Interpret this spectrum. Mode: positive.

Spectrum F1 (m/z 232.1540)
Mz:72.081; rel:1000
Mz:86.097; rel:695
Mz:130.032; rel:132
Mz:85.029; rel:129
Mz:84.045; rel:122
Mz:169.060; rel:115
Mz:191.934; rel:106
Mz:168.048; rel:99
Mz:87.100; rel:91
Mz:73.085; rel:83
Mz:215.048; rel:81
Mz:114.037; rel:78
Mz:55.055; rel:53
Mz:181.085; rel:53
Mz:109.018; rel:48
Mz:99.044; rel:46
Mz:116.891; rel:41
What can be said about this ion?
Composition C11H22NO4+; not identified further. Retention time: 0.8 min.
Peaks: 55.055 C4H7+; 72.081 C4H10N+; 84.045 C4H6NO+; 85.029 C4H5O2+; 86.097 C5H12N+; 99.044 C5H7O2+

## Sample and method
Species: Homo sapiens
Mass spectrometer: Q Exactive
Study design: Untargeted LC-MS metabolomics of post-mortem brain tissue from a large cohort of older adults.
Material: brain tissue
Dataset: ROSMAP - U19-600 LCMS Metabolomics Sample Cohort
